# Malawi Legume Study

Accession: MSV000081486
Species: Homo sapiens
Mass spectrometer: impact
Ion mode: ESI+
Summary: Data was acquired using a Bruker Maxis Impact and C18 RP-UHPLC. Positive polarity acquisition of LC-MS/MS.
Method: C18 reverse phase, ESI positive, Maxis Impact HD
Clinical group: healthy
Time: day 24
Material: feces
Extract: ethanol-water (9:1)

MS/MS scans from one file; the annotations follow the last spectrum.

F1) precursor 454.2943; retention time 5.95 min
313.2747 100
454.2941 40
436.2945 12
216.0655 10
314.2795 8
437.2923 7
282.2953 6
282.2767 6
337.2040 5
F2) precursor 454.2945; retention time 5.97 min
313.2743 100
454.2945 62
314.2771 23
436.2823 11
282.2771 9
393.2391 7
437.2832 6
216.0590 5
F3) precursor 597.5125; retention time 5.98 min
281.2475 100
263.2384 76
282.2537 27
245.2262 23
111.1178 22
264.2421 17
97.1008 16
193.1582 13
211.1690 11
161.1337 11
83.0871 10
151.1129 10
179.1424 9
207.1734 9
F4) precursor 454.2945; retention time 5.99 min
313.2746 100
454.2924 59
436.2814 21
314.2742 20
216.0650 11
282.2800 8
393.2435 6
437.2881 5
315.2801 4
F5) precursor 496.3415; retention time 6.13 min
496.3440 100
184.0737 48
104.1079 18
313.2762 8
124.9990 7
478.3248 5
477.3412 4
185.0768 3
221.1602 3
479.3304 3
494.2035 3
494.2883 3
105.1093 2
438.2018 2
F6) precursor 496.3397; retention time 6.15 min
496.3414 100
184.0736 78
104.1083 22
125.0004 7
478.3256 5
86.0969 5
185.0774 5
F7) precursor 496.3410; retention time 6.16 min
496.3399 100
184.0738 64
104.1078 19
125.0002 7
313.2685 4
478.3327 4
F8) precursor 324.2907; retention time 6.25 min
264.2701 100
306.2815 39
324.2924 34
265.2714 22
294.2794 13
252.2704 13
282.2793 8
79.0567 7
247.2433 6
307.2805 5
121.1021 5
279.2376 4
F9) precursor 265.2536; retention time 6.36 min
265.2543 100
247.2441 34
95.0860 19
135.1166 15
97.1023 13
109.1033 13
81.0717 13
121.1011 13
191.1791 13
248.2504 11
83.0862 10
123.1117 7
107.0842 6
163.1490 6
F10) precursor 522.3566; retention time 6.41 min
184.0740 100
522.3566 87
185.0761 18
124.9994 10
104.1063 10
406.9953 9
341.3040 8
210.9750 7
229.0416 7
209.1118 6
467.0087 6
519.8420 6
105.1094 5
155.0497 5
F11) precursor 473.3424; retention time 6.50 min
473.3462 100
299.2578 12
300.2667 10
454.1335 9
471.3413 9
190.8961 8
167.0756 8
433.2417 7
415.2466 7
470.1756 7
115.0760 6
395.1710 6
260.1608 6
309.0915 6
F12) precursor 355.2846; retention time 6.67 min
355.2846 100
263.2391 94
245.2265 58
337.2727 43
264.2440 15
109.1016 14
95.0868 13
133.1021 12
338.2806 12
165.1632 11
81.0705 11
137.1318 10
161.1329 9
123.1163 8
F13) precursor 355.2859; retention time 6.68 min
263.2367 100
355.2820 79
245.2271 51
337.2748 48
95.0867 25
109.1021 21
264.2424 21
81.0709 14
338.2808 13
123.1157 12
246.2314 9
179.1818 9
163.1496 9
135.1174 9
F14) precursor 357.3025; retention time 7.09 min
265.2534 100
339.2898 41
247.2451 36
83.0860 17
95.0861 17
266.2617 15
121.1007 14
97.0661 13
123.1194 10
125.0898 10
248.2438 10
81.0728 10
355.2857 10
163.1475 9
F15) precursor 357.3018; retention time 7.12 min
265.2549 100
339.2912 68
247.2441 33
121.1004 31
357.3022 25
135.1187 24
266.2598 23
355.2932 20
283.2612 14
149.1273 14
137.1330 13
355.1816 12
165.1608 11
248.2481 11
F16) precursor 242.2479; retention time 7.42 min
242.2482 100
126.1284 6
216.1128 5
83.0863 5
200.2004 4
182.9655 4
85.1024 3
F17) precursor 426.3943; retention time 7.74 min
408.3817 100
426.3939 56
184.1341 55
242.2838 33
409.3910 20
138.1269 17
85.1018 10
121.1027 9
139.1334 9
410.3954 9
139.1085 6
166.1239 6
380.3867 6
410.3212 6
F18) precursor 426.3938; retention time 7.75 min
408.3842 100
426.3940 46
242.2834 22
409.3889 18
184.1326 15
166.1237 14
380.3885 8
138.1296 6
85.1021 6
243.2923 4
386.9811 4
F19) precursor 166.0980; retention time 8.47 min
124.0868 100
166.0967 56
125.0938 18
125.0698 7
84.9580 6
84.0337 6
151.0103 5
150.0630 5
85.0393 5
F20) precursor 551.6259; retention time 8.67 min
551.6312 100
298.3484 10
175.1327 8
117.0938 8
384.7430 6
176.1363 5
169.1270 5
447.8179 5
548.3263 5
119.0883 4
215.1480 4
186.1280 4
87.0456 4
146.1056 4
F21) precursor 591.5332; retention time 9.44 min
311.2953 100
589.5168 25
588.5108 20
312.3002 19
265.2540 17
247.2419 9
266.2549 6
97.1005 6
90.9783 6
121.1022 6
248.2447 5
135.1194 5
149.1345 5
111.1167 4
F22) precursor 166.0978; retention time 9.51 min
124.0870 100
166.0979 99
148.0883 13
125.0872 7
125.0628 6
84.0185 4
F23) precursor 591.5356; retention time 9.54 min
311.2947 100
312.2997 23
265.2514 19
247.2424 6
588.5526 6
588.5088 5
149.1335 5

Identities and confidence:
F1 (454.2943): Level 3: LPE 16:0 | C21H44NO7P | [M+H]+. The spectrum gives chain length, not branching or attachment site.
Annotated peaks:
  m/z 454.2941 precursor
  m/z 313.2747 C19H37O3+
F2 (454.2945): lysophosphatidylethanolamine; LPE 16:0; C21H44NO7P; [M+H]+. Branching and the place of the chain on the backbone are not determined.
Annotated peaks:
  m/z 454.2945 precursor
  m/z 436.2823 C21H43NO6P+ loss of H2O
  m/z 393.2391 C19H38O6P+ loss of C2H7NO
  m/z 313.2743 C19H37O3+
  m/z 282.2771 C18H36NO+
F3 (597.5125): The ion is C36H69O6+. Class: Fatty Acyls.
Annotated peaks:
  m/z 281.2475 C18H33O2+
  m/z 263.2384 C18H31O+
  m/z 245.2262 C18H29+
  m/z 211.1690 C13H23O2+
  m/z 207.1734 C14H23O+
  m/z 193.1582 C13H21O+
  m/z 179.1424 C12H19O+
  m/z 161.1337 C12H17+
  m/z 151.1129 C10H15O+
  m/z 111.1178 C8H15+
  m/z 97.1008 C7H13+
F4 (454.2945): Level 3: LPE 16:0 | C21H44NO7P | [M+H]+.
Annotated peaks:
  m/z 454.2924 precursor
  m/z 436.2814 C21H43NO6P+ loss of H2O
  m/z 313.2746 C19H37O3+
  m/z 282.2800 C18H36NO+
F5 (496.3415): LPC 16:0, C24H50NO7P, [M+H]+; lysophosphatidylcholine by its class-specific fragments.
Annotated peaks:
  m/z 496.3440 precursor
  m/z 184.0737 C5H15NO4P+
  m/z 124.9990 C2H6O4P+
  m/z 104.1079 C5H14NO+
F6 (496.3397): lysophosphatidylcholine; LPC 16:0; C24H50NO7P; [M+H]+. Branching and the place of the chain on the backbone are not determined.
Annotated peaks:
  m/z 496.3414 precursor
  m/z 478.3256 C24H49NO6P+ loss of H2O
  m/z 184.0736 C5H15NO4P+
  m/z 125.0004 C2H6O4P+
  m/z 104.1083 C5H14NO+
  m/z 86.0969 C5H12N+
F7 (496.3410): Lipid: LPC 16:0 (C24H50NO7P, [M+H]+).
Annotated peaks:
  m/z 496.3399 precursor
  m/z 478.3327 C24H49NO6P+ loss of H2O
  m/z 184.0738 C5H15NO4P+
  m/z 125.0002 C2H6O4P+
  m/z 104.1078 C5H14NO+
F8 (324.2907): The ion is C20H38NO2+. Class: Sphingolipids. Confidence 1.00.
Annotated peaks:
  m/z 324.2924 precursor
  m/z 306.2815 C20H36NO+ loss of H2O
  m/z 294.2794 C19H36NO+ loss of CH2O
  m/z 282.2793 C18H36NO+ loss of C2H2O
  m/z 264.2701 C18H34N+ loss of C2H4O2
  m/z 252.2704 C17H34N+ loss of C3H4O2
  m/z 247.2433 C18H31+ loss of C2H7NO2
  m/z 121.1021 C9H13+
F9 (265.2536): The ion is C18H33O+. Class: Fatty Acyls. Confidence 1.00.
Annotated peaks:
  m/z 265.2543 precursor
  m/z 247.2441 C18H31+ loss of H2O
  m/z 191.1791 C14H23+ loss of C4H10O
  m/z 163.1490 C12H19+
  m/z 135.1166 C10H15+
  m/z 121.1011 C9H13+
  m/z 97.1023 C7H13+
  m/z 95.0860 C7H11+
  m/z 83.0862 C6H11+
F10 (522.3566): Fragments are those of a lysophosphatidylcholine. Mass fits LPC 18:1, C26H52NO7P, as [M+H]+. Double-bond position and branching are not determined.
Annotated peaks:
  m/z 522.3566 precursor
  m/z 341.3040 C21H41O3+
  m/z 184.0740 C5H15NO4P+
  m/z 155.0497 C11H7O+
  m/z 124.9994 C2H6O4P+
  m/z 104.1063 C5H14NO+
F11 (473.3424): No confident match or formula.
F12 (355.2846): [M+H]+ of C21H38O4. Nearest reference: MG 18:2; the fit is partial. (monoacylglycerol).
Annotated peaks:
  m/z 355.2846 precursor
  m/z 337.2727 C21H37O3+ loss of H2O
  m/z 263.2391 C18H31O+ loss of C3H8O3
  m/z 245.2265 C18H29+
  m/z 165.1632 C12H21+
  m/z 161.1329 C12H17+
  m/z 137.1318 C10H17+
  m/z 133.1021 C10H13+
  m/z 123.1163 C9H15+
  m/z 109.1016 C8H13+
  m/z 95.0868 C7H11+
  m/z 81.0705 C6H9+
F13 (355.2859): C21H38O4, seen as [M+H]+: MG 18:2. The chain is known only by its carbons and double bonds. Belongs to monoacylglycerol.
Annotated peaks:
  m/z 355.2820 precursor
  m/z 337.2748 C21H37O3+ loss of H2O
  m/z 263.2367 C18H31O+ loss of C3H8O3
  m/z 245.2271 C18H29+
  m/z 135.1174 C10H15+
  m/z 123.1157 C9H15+
  m/z 109.1021 C8H13+
  m/z 95.0867 C7H11+
  m/z 81.0709 C6H9+
F14 (357.3025): Likely formula C21H40O4 ([M+H]+, ion C21H41O4+). Class: Glycerolipids.
Annotated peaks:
  m/z 339.2898 C21H39O3+ loss of H2O
  m/z 265.2534 C18H33O+ loss of C3H8O3
  m/z 163.1475 C12H19+
  m/z 121.1007 C9H13+
  m/z 97.0661 C6H9O+
  m/z 95.0861 C7H11+
  m/z 83.0860 C6H11+
F15 (357.3018): [M+H]+ of C21H40O4. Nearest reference: MG 18:1; the fit is partial. The chain is known only by its carbons and double bonds. (monoacylglycerol).
Annotated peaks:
  m/z 357.3022 precursor
  m/z 339.2912 C21H39O3+ loss of H2O
  m/z 283.2612 C18H35O2+ loss of C3H6O2
  m/z 265.2549 C18H33O+ loss of C3H8O3
  m/z 247.2441 C18H31+
  m/z 137.1330 C10H17+
  m/z 121.1004 C9H13+
F16 (242.2479): The ion is C15H32NO+.
Annotated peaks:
  m/z 242.2482 precursor
  m/z 200.2004 C12H26NO+ loss of C3H6
  m/z 126.1284 C8H16N+
  m/z 85.1024 C6H13+
  m/z 83.0863 C6H11+
F17 (426.3943): Likely formula C26H51NO3 ([M+H]+, ion C26H52NO3+). Class: Fatty Acyls. Confidence 0.96.
Chance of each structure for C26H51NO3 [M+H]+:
  CCCCCCCCCCCCCCCCNC(=O)CCCCCCCCC(=O)O (in silico) (18%)
  other (82%)
Annotated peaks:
  m/z 426.3939 precursor
  m/z 408.3817 C26H50NO2+ loss of H2O
  m/z 380.3867 C25H50NO+ loss of CH2O2
  m/z 242.2838 C16H36N+
  m/z 184.1341 C10H18NO2+
  m/z 166.1239 C10H16NO+
  m/z 138.1269 C9H16N+
  m/z 85.1018 C6H13+
F18 (426.3938): Likely formula C26H51NO3 ([M+H]+, ion C26H52NO3+). Class: Fatty Acyls. Confidence 0.95.
Chance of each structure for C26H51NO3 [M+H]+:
  CCCCCCCCCCCCCCCCNC(=O)CCCCCCCCC(=O)O (in silico) (18%)
  other (82%)
Annotated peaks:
  m/z 426.3940 precursor
  m/z 408.3842 C26H50NO2+ loss of H2O
  m/z 380.3885 C25H50NO+ loss of CH2O2
  m/z 242.2834 C16H36N+
  m/z 184.1326 C10H18NO2+
  m/z 166.1237 C10H16NO+
  m/z 85.1021 C6H13+
F19 (166.0980): Likely formula C8H11N3O ([M+H]+, ion C8H12N3O+). Class: Organonitrogen compounds. Confidence 0.98.
Chance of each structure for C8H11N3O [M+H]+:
  N-(4,6-dimethylpyrimidin-2-yl)acetamide, CC(=O)Nc1nc(C)cc(C)n1 (5%)
  N-(2,5-dimethylpyrimidin-4-yl)acetamide, CC(=O)Nc1nc(C)ncc1C (in silico) (5%)
  other (90%)
Annotated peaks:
  m/z 166.0967 precursor
  m/z 125.0698 C6H9N2O+ loss of C2H3N
  m/z 124.0868 C6H10N3+ loss of C2H2O
  m/z 85.0393 C3H5N2O+ loss of C5H7N
F20 (551.6259): Unknown.
F21 (591.5332): The ion is C38H71O4+. Confidence 0.98.
Annotated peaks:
  m/z 311.2953 C20H39O2+
  m/z 265.2540 C18H33O+
  m/z 247.2419 C18H31+
  m/z 121.1022 C9H13+
  m/z 111.1167 C8H15+
  m/z 97.1005 C7H13+
F22 (166.0978): Likely formula C8H11N3O ([M+H]+, ion C8H12N3O+). Class: Organonitrogen compounds. Confidence 0.97.
Chance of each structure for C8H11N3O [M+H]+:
  N-(4,6-dimethylpyrimidin-2-yl)acetamide, CC(=O)Nc1nc(C)cc(C)n1 (5%)
  N-(2,5-dimethylpyrimidin-4-yl)acetamide, CC(=O)Nc1nc(C)ncc1C (in silico) (5%)
  other (90%)
Annotated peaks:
  m/z 166.0979 precursor
  m/z 124.0870 C6H10N3+ loss of C2H2O
F23 (591.5356): The ion is C38H71O4+. Confidence 0.94.
Annotated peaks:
  m/z 311.2947 C20H39O2+
  m/z 265.2514 C18H33O+
  m/z 247.2424 C18H31+
  m/z 149.1335 C11H17+
